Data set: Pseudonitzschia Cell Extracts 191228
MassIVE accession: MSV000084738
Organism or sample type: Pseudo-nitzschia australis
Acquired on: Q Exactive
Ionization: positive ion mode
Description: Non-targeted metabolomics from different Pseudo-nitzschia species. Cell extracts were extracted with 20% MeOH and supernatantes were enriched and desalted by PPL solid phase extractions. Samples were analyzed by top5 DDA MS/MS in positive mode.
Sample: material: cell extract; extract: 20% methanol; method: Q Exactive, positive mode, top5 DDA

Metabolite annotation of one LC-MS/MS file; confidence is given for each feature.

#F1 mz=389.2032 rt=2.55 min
84.045,83 (C4H6NO+) / 86.097,78 (C5H12N+) / 102.055,34 (C4H8NO2+) / 129.066,95 (C5H9N2O2+) / 132.102,52 (C6H14NO2+) / 143.118,8 (C7H15N2O+) / 147.076,9 (C5H11N2O3+) / 195.077,17 (C9H11N2O3+) / 197.128,19 (C10H17N2O2+) / 212.103,41 (C9H14N3O3+) / 223.071,11 / 240.098,100 (C10H14N3O4+) / 241.082,14 (C10H13N2O5+) / 242.150,9 (C11H20N3O3+) / 243.134,27 (C11H19N2O4+) / 258.109,19 (C10H16N3O5+) / 354.166,12 (C16H24N3O6+) / 371.192,23 (C16H27N4O6+)
-> Ion C16H29N4O7+, likely [M+H]+ of C16H28N4O7; structure open. Confidence 0.94.
Structure candidates for C16H28N4O7 [M+H]+, most likely first: 0.06 Gln-Glu-Ile, CCC(C)C(NC(=O)C(CCC(=O)O)NC(=O)C(N)CCC(N)=O)C(=O)O; 0.04 Glu-Gln-Ile, CCC(C)C(NC(=O)C(CCC(N)=O)NC(=O)C(N)CCC(=O)O)C(=O)O; 0.90 other

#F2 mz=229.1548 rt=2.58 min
86.097,51 (C5H12N+) / 116.071,100 (C5H10NO2+) / 229.155,16 (C11H21N2O3+ (precursor))
-> Ion C11H21N2O3+, likely [M+H]+ of C11H20N2O3; structure open. Class: Carboxylic acids and derivatives. Confidence 0.99.
Structure candidates for C11H20N2O3 [M+H]+, most likely first: 0.29 H-Ile-Pro-OH, CCC(C)C(N)C(=O)N1CCCC1C(=O)O; 0.17 Leucylproline, CC(C)CC(N)C(=O)N1CCCC1C(=O)O; 0.54 other

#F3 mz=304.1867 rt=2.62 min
83.061,7 (C4H7N2+) / 84.045,5 (C4H6NO+) / 86.097,26 (C5H12N+) / 100.076,33 (C5H10NO+) / 101.071,10 (C4H9N2O+) / 110.060,9 (C6H8NO+) / 111.117,4 (C8H15+) / 127.087,13 (C6H11N2O+) / 132.102,25 (C6H14NO2+) / 145.097,100 (C6H13N2O2+) / 155.081,5 (C7H11N2O2+) / 173.092,83 (C7H13N2O3+) / 187.144,5 (C9H19N2O2+) / 197.129,6 (C10H17N2O2+) / 203.139,8 (C9H19N2O3+) / 233.150,16 (C10H21N2O4+) / 243.133,7 (C11H19N2O4+) / 286.176,9 (C13H24N3O4+)
-> Ion C13H26N3O5+, likely [M+H]+ of C13H25N3O5; structure open. Class: Polypeptides. Confidence 0.98.
Structure candidates for C13H25N3O5 [M+H]+, most likely first: 0.11 Ala-Thr-Leu, CC(C)CC(NC(=O)C(NC(=O)C(C)N)C(C)O)C(=O)O; 0.06 Thr-Ala-Leu, CC(C)CC(NC(=O)C(C)NC(=O)C(N)C(C)O)C(=O)O; 0.04 Ala-Thr-Ile, CCC(C)C(NC(=O)C(NC(=O)C(C)N)C(C)O)C(=O)O; 0.79 other

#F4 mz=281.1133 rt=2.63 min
84.081,5 / 86.097,8 / 88.040,27 (C3H6NO2+) / 91.055,6 (C7H7+ benzyl/tropylium) / 120.081,100 (C8H10N+ phenylalanine immonium) / 129.102,5 / 130.065,5 (C9H8N+) / 131.050,4 (C9H7O+) / 166.086,76 (C9H12NO2+ (*NC(Cc1ccccc1)C(=O)O)) / 172.076,5 (C11H10NO+) / 175.087,29 (C10H11N2O+) / 200.071,35 (C12H10NO2+) / 217.098,7 (C12H13N2O2+) / 221.092,15 (C11H13N2O3+ (*C(N)C(=O)NC(Cc1ccccc1)C(=O)O)) / 235.108,30 (C12H15N2O3+) / 245.093,5 (C13H13N2O3+) / 246.076,18 (C13H12NO4+) / 263.104,6
-> Level 2: Asp-Phe | C13H16N2O5 | [M+H]+ | NC(CC(=O)O)C(=O)NC(Cc1ccccc1)C(=O)O. Compound class: Carboxylic acids and derivatives.

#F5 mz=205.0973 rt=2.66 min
118.065,9 (C8H8N+) / 132.081,4 (C9H10N+) / 144.081,11 (C10H10N+) / 146.060,69 (C9H8NO+) / 159.092,7 (C10H11N2+) / 170.060,4 (C11H8NO+) / 188.071,100 (C11H10NO2+) / 205.098,1 (C11H13N2O2+ (precursor))
-> Neutral formula C11H12N2O2 ([M+H]+); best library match Tryptophan, SMILES NC(Cc1c[nH]c2ccccc12)C(=O)O. Alternative with the same formula: O=C(O)CNCc1c[nH]c2ccccc12. (Indoles and derivatives)

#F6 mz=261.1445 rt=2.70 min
84.045,35 (C4H6NO+) / 84.081,3 / 86.061,3 (C4H8NO+) / 86.097,100 (C5H12N+) / 102.056,1 (C4H8NO2+) / 120.081,6 / 124.076,5 / 129.102,2 / 130.050,16 (C5H8NO3+) / 132.102,77 (C6H14NO2+) / 142.050,4 (C6H8NO3+) / 152.107,2 (C9H14NO+) / 169.086,3 (C9H13O3+) / 187.090,5 / 198.113,21 (C10H16NO3+) / 237.913,2 / 243.139,1 / 244.123,17
-> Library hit: gamma-Glutamylleucine; C11H20N2O5; [M+H]+; CC(C)CC(NC(=O)CCC(N)C(=O)O)C(=O)O. No standard was run, so an isomer is possible. Compound class: Carboxylic acids and derivatives.

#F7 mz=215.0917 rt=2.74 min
79.055,13 (C6H7+) / 81.070,17 (C6H9+) / 85.029,10 (C4H5O2+) / 95.013,14 (C5H3O2+) / 95.086,12 (C7H11+) / 105.070,64 (C8H9+) / 107.050,26 (C7H7O+) / 109.065,17 (C7H9O+) / 117.070,20 (C9H9+) / 123.081,27 (C8H11O+) / 133.065,78 (C9H9O+) / 135.081,82 (C9H11O+) / 137.060,17 (C8H9O2+) / 151.075,100 (C9H11O2+) / 161.060,18 (C10H9O2+) / 179.070,62 (C10H11O3+) / 197.081,39 (C10H13O4+) / 215.089,22 (C10H15O5+ (precursor))
-> Ion C10H15O5+, likely [M+H]+ of C10H14O5; structure open. Confidence 0.83.

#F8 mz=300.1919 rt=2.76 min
84.082,3 / 86.097,20 (C5H12N+) / 87.045,4 / 89.060,44 / 110.072,3 / 116.071,20 (C5H10NO2+) / 120.081,8 (C8H10N+) / 129.102,4 (C6H13N2O+) / 133.086,28 / 141.102,45 (C7H13N2O+) / 157.134,8 (C8H17N2O+) / 169.097,36 (C8H13N2O2+) / 177.112,9 / 183.151,3 / 185.129,3 / 229.155,100 (C11H21N2O3+) / 283.175,20 / 300.191,21 (C14H26N3O4+ (precursor))
-> Ion C14H26N3O4+, likely [M+H]+ of C14H25N3O4; structure open. Confidence 0.99.
Structure candidates for C14H25N3O4 [M+H]+, most likely first: 0.16 Ala-Pro-Ile, CCC(C)C(NC(=O)C1CCCN1C(=O)C(C)N)C(=O)O; 0.04 Ala-Pro-Leu, CC(C)CC(NC(=O)C1CCCN1C(=O)C(C)N)C(=O)O; 0.80 other

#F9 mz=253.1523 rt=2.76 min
81.070,9 (C6H9+) / 84.081,4 (C5H10N+) / 86.097,7 (C5H12N+) / 103.039,3 / 114.055,5 (C5H8NO2+) / 120.081,3 / 123.117,100 (C9H15+) / 129.102,4 (C6H13N2O+) / 136.076,4 (C8H10NO+) / 140.068,7 (C5H11NNaO2+) / 141.055,11 (C7H9O3+) / 154.084,12 (C6H13NNaO2+) / 180.102,85 (C10H14NO2+) / 193.084,3 / 197.117,26 (C11H17O3+) / 235.094,3 / 236.164,5 / 253.152,89 (C11H22N2NaO3+ (precursor))
-> Ion C11H22N2NaO3+, likely [M+Na]+ of C11H22N2O3; structure open. Class: Carboxylic acids and derivatives. Another ion of the same compound would help confirm this. Confidence 0.92.

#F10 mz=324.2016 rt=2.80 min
84.045,9 (C4H6NO+) / 84.081,17 (C5H10N+) / 86.061,28 (C4H8NO+) / 86.097,33 (C5H12N+) / 109.065,9 (C7H9O+) / 113.071,35 / 120.081,100 (C8H10N+) / 129.102,15 / 131.082,57 / 137.060,89 (C8H9O2+) / 159.076,54 / 166.086,98 (C9H12NO2+) / 169.086,58 (C9H13O3+) / 187.096,10 / 213.044,9 / 214.145,8 (C11H20NO3+) / 253.118,8 / 306.145,12
-> Composition C14H30NO7+; not identified further. Another ion of the same compound would help confirm this. Confidence 0.95.

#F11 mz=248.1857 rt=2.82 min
81.071,7 (C6H9+) / 84.081,12 / 85.065,55 (C5H9O+) / 107.086,15 (C8H11+) / 109.065,8 (C7H9O+) / 121.065,5 (C8H9O+) / 121.101,14 (C9H13+) / 124.087,9 / 129.103,10 / 131.086,5 (C10H11+) / 139.112,7 (C9H15O+) / 149.096,18 (C10H13O+) / 163.076,8 / 167.107,100 (C10H15O2+) / 181.086,17 / 185.117,36 (C10H17O3+) / 195.102,20 / 248.187,15 (C12H26NO4+ (precursor))
-> Composition C12H26NO4+; not identified further. Confidence 0.99.

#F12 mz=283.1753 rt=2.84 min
87.045,2 (C4H7O2+) / 89.060,100 (C4H9O2+ (*CCOCCO)) / 107.071,2 / 133.086,49 (C6H13O3+ (*CCOCCOCCO)) / 177.112,11 (C8H17O4+ (*CCOCCOCCOCCO)) / 195.123,2 (C8H19O5+ (*OCCOCCOCCOCCO)) / 239.149,2 (C10H23O6+) / 265.105,1 / 283.176,10 (C12H27O7+ (precursor))
-> [M+H]+, C12H26O7, OCCOCCOCCOCCOCCOCCO, Hexaethylene glycol [level 2]. Belongs to Organic oxygen compounds / Organooxygen compounds.

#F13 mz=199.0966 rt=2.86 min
79.055,24 (C6H7+) / 81.071,69 (C6H9+) / 83.050,21 (C5H7O+) / 95.050,22 (C6H7O+) / 97.029,46 (C5H5O2+) / 101.060,55 (C5H9O2+) / 106.992,27 / 109.065,46 (C7H9O+) / 111.044,100 (C6H7O2+) / 121.065,50 (C8H9O+) / 125.003,48 / 125.060,22 (C7H9O2+) / 129.055,23 (C6H9O3+) / 135.081,52 (C9H11O+) / 139.075,21 (C8H11O2+) / 158.003,32 / 163.075,53 (C10H11O2+) / 181.086,64 (C10H13O3+)
-> Composition C10H15O4+; not identified further. Confidence 0.99.

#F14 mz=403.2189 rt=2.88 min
84.081,9 (C5H10N+) / 86.097,100 (C5H12N+) / 102.055,34 (C4H8NO2+) / 132.102,44 (C6H14NO2+) / 143.082,14 (C6H11N2O2+) / 143.118,27 (C7H15N2O+) / 155.082,26 (C7H11N2O2+) / 157.134,10 (C8H17N2O+) / 171.113,24 (C8H15N2O2+) / 173.092,58 (C7H13N2O3+) / 173.128,11 (C8H17N2O2+) / 201.087,74 (C8H13N2O4+) / 203.139,62 (C9H19N2O3+) / 215.140,10 (C10H19N2O3+) / 229.154,16 (C11H21N2O3+) / 233.149,15 (C10H21N2O4+) / 243.134,12 (C11H19N2O4+) / 272.124,27 (C11H18N3O5+)
-> Ion C17H31N4O7+, likely [M+H]+ of C17H30N4O7; structure open. Class: Polypeptides. Confidence 0.97.

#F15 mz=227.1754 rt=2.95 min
83.086,4 / 100.113,100 (C6H14N+) / 117.139,1 / 139.087,2 / 209.165,35 (C12H21N2O+) / 227.175,52 (C12H23N2O2+ (precursor))
-> Composition C12H23N2O2+; not identified further. Confidence 1.00.

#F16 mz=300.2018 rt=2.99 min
84.081,5 / 86.097,20 / 87.045,3 / 89.060,100 (C4H9O2+) / 107.071,3 / 116.071,37 / 129.102,4 / 132.066,2 / 133.086,65 (C6H13O3+) / 141.103,2 / 157.134,12 / 169.097,2 / 177.112,21 / 185.128,5 / 195.123,3 / 229.155,6 / 239.148,4 / 283.175,61 (C12H27O7+)
-> Composition C12H30NO7+; not identified further. Class: Organooxygen compounds. Confidence 1.00.

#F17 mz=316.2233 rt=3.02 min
84.081,4 (C5H10N+) / 86.097,100 (C5H12N+) / 87.045,11 (C4H7O2+) / 89.060,3 / 103.039,4 / 116.071,15 (C5H10NO2+) / 129.102,5 (C6H13N2O+) / 131.071,2 / 171.149,20 (C9H19N2O+) / 173.129,9 (C8H17N2O2+) / 175.097,4 / 199.145,9 (C10H19N2O2+) / 199.181,40 (C11H23N2O+) / 201.124,3 / 203.139,11 (C9H19N2O3+) / 217.156,2 / 227.175,16 (C12H23N2O2+) / 299.159,2
-> Ion C15H30N3O4+, likely [M+H]+ of C15H29N3O4; structure open. Confidence 0.99.
Structure candidates for C15H29N3O4 [M+H]+, most likely first: 0.14 Leu-Leu-Ala, CC(C)CC(N)C(=O)NC(CC(C)C)C(=O)NC(C)C(=O)O; 0.06 Leu-Ile-Ala, CCC(C)C(NC(=O)C(N)CC(C)C)C(=O)NC(C)C(=O)O; 0.05 Ile-Leu-Ala, CCC(C)C(N)C(=O)NC(CC(C)C)C(=O)NC(C)C(=O)O; 0.04 Ile-Ile-Ala, CCC(C)C(N)C(=O)NC(C(=O)NC(C)C(=O)O)C(C)CC; 0.71 other

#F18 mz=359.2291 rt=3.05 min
83.061,16 (C4H7N2+) / 84.045,26 (C4H6NO+) / 84.081,17 (C5H10N+) / 86.097,100 (C5H12N+) / 118.087,79 (C5H12NO2+) / 129.066,32 (C5H9N2O2+) / 129.103,26 (C6H13N2O+) / 143.118,10 (C7H15N2O+) / 157.134,10 (C8H17N2O+) / 169.134,9 (C9H17N2O+) / 185.129,8 (C9H17N2O2+) / 196.145,84 (C10H18N3O+) / 197.129,67 (C10H17N2O2+) / 214.155,34 (C10H20N3O2+) / 224.140,30 (C11H18N3O2+) / 225.123,10 (C11H17N2O3+) / 242.150,14 (C11H20N3O3+) / 341.219,44 (C16H29N4O4+)
-> Ion C16H31N4O5+, likely [M+H]+ of C16H30N4O5; structure open. Confidence 0.97.

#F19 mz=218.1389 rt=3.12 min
81.070,5 (C6H9+) / 93.071,2 / 95.086,3 / 99.045,28 (C5H7O2+) / 109.065,7 (C7H9O+) / 111.044,3 / 119.086,2 / 123.081,6 (C8H11O+) / 125.060,3 / 127.076,8 (C7H11O2+) / 137.096,8 (C9H13O+) / 141.091,4 / 147.080,3 / 155.107,12 (C9H15O2+) / 165.091,27 (C10H13O2+) / 176.972,2 / 183.102,100 (C10H15O3+) / 201.112,3
-> Ion C10H20NO4+, likely [M+NH4]+ of C10H16O4; structure open. Confidence 0.98.
Structure candidates for C10H16O4 [M+NH4]+, most likely first: 0.18 6,9-dioxo-decanoic acid, CC(=O)CCC(=O)CCCCC(=O)O; 0.82 other

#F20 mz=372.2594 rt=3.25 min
84.045,6 / 84.081,7 / 86.097,20 / 87.045,6 (C4H7O2+) / 89.060,100 (C4H9O2+) / 103.040,7 (C4H7O3+) / 120.082,5 / 128.071,4 / 129.102,10 / 133.086,83 (C6H13O3+) / 143.119,4 / 177.112,27 (C8H17O4+) / 197.129,4 / 221.139,5 / 239.150,8 (C10H23O6+) / 283.177,5 / 327.202,100 (C14H31O8+) / 372.260,11 (C16H38NO8+ (precursor))
-> Composition C16H38NO8+; not identified further. Class: Organooxygen compounds. Confidence 0.96.

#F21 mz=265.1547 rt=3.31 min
84.081,4 (C5H10N+) / 86.097,12 (C5H12N+) / 103.055,1 / 120.081,65 (C8H10N+) / 129.102,4 (C6H13N2O+) / 131.049,1 / 132.102,2 / 134.068,1 / 136.084,2 / 143.118,1 / 149.059,1 / 152.079,1 / 166.086,100 (C9H12NO2+) / 180.073,2 / 198.084,2 / 201.044,2 / 219.149,5 (C13H19N2O+) / 265.155,30 (C14H21N2O3+ (precursor))
-> Ion C14H21N2O3+, likely [M+H]+ of C14H20N2O3; structure open. Class: Carboxylic acids and derivatives. Confidence 0.98.
Structure candidates for C14H20N2O3 [M+H]+, most likely first: 0.30 Valylphenylalanine, CC(C)C(N)C(=O)NC(Cc1ccccc1)C(=O)O; 0.70 other

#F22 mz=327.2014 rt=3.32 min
84.081,2 / 86.097,1 / 87.045,2 / 89.060,100 (C4H9O2+ (*CCOCCO)) / 107.071,1 / 129.102,1 / 133.086,60 (C6H13O3+ (*CCOCCOCCO)) / 177.112,12 (C8H17O4+ (*CCOCCOCCOCCO)) / 183.150,1 / 221.139,1 / 239.149,2 / 283.175,2 / 299.220,1 / 327.205,9 (C14H31O8+ (precursor))
-> Best structure, with high confidence: heptaethylene glycol, OCCOCCOCCOCCOCCOCCOCCO (C14H30O8, [M+H]+). Class: Organooxygen compounds. Confidence 0.98.
Structure candidates for C14H30O8 [M+H]+, most likely first: 0.98 heptaethylene glycol, OCCOCCOCCOCCOCCOCCOCCO; 0.02 other

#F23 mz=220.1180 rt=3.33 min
79.055,20 (C6H7+) / 83.050,7 (C5H7O+) / 97.065,7 (C6H9O+) / 107.050,32 (C7H7O+) / 111.044,45 (C6H7O2+) / 125.060,56 (C7H9O2+) / 129.055,15 (C6H9O3+) / 135.044,33 (C8H7O2+) / 139.075,10 (C8H11O2+) / 143.070,15 (C7H11O3+) / 147.065,6 (C6H11O4+) / 153.055,100 (C8H9O3+) / 161.081,13 (C7H13O4+) / 167.070,8 (C9H11O3+) / 171.065,40 (C8H11O4+) / 185.081,39 (C9H13O4+) / 189.076,12 (C8H13O5+) / 203.092,24 (C9H15O5+)
-> Ion C9H18NO5+, likely [M+NH4]+ of C9H14O5; structure open. Confidence 0.99.

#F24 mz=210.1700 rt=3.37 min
84.960,1 / 86.956,1 / 86.964,1 / 99.081,3 / 101.097,1 / 109.065,1 / 115.076,3 / 117.091,100 (C6H13O2+) / 175.133,11 (C9H19O3+) / 193.144,31 (C9H21O4+)
-> Ion C9H24NO4+, likely [M+NH4]+ of C9H20O4; structure open. Class: Organooxygen compounds. Confidence 0.98.
Structure candidates for C9H20O4 [M+NH4]+, most likely first: 0.12 1-[2-(2-hydroxypropoxy)propoxy]propan-2-ol, CC(O)COCC(C)OCC(C)O; 0.08 3-[3-(3-hydroxypropoxy)propoxy]propan-1-ol, OCCCOCCCOCCCO; 0.80 other

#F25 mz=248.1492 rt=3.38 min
79.055,13 (C6H7+) / 86.097,14 / 107.086,18 (C8H11+) / 111.044,19 (C6H7O2+) / 134.068,21 / 135.081,40 (C9H11O+) / 136.084,17 / 137.060,80 (C8H9O2+) / 139.075,29 (C8H11O2+) / 163.075,47 (C10H11O2+) / 169.086,26 (C9H13O3+) / 174.149,42 (C9H20NO2+) / 180.074,20 / 181.086,75 (C10H13O3+) / 192.160,100 (C9H22NO3+) / 195.102,31 (C11H15O3+) / 199.096,27 (C10H15O4+) / 213.112,39 (C11H17O4+)
-> Composition C11H22NO5+; not identified further. Confidence 1.00.

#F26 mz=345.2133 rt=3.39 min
84.081,3 / 86.097,14 (C5H12N+) / 87.056,5 (C3H7N2O+) / 88.040,3 / 89.060,4 / 121.065,4 / 122.068,2 / 127.087,14 (C6H11N2O+) / 129.102,3 / 132.102,6 (C6H14NO2+) / 141.102,21 (C7H13N2O+) / 152.071,4 / 169.097,23 (C8H13N2O2+) / 186.124,100 (C8H16N3O2+) / 195.101,3 / 196.105,7 / 214.119,34 (C9H16N3O3+) / 311.160,7
-> Ion C15H29N4O5+, likely [M+H]+ of C15H28N4O5; structure open. Confidence 0.97.

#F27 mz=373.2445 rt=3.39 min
84.081,17 (C5H10N+) / 86.097,37 (C5H12N+) / 115.087,16 (C5H11N2O+) / 120.081,3 / 129.102,71 (C6H13N2O+) / 132.102,52 (C6H14NO2+) / 143.082,21 (C6H11N2O2+) / 143.118,56 (C7H15N2O+) / 157.134,14 (C8H17N2O+) / 171.113,100 (C8H15N2O2+) / 197.129,8 (C10H17N2O2+) / 197.165,3 / 203.139,81 (C9H19N2O3+) / 242.150,27 (C11H20N3O3+) / 242.187,9 (C12H24N3O2+) / 260.197,12 (C12H26N3O3+) / 274.176,8 (C12H24N3O4+) / 373.243,3 (C17H33N4O5+ (precursor))
-> Ion C17H33N4O5+, likely [M+H]+ of C17H32N4O5; structure open. Class: Polypeptides. Confidence 1.00.

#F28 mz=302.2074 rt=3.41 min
86.097,15 (C5H12N+) / 100.076,1 / 132.102,8 (C6H14NO2+) / 143.118,100 (C7H15N2O+) / 157.134,5 (C8H17N2O+) / 171.113,36 (C8H15N2O2+) / 185.129,2 / 231.170,3
-> Ion C14H28N3O4+, likely [M+H]+ of C14H27N3O4; structure open. Confidence 0.99.
Structure candidates for C14H27N3O4 [M+H]+, most likely first: 0.09 Ala-Val-Leu, CC(C)CC(NC(=O)C(NC(=O)C(C)N)C(C)C)C(=O)O; 0.06 Ala-Val-Ile, CCC(C)C(NC(=O)C(NC(=O)C(C)N)C(C)C)C(=O)O; 0.85 other

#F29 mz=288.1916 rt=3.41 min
84.081,1 / 86.097,17 (C5H12N+) / 129.102,100 (C6H13N2O+) / 132.102,13 (C6H14NO2+) / 143.118,2 / 144.081,7 (C10H10N+) / 157.097,24 (C7H13N2O2+) / 171.092,1 / 173.128,1 / 178.071,2 / 271.108,1
-> Ion C13H26N3O4+, likely [M+H]+ of C13H25N3O4; structure open. Class: Carboxylic acids and derivatives. Confidence 0.97.
Structure candidates for C13H25N3O4 [M+H]+, most likely first: 0.32 Gly-Val-Leu, CC(C)CC(NC(=O)C(NC(=O)CN)C(C)C)C(=O)O; 0.07 Gly-Val-Ile, CCC(C)C(NC(=O)C(NC(=O)CN)C(C)C)C(=O)O; 0.61 other
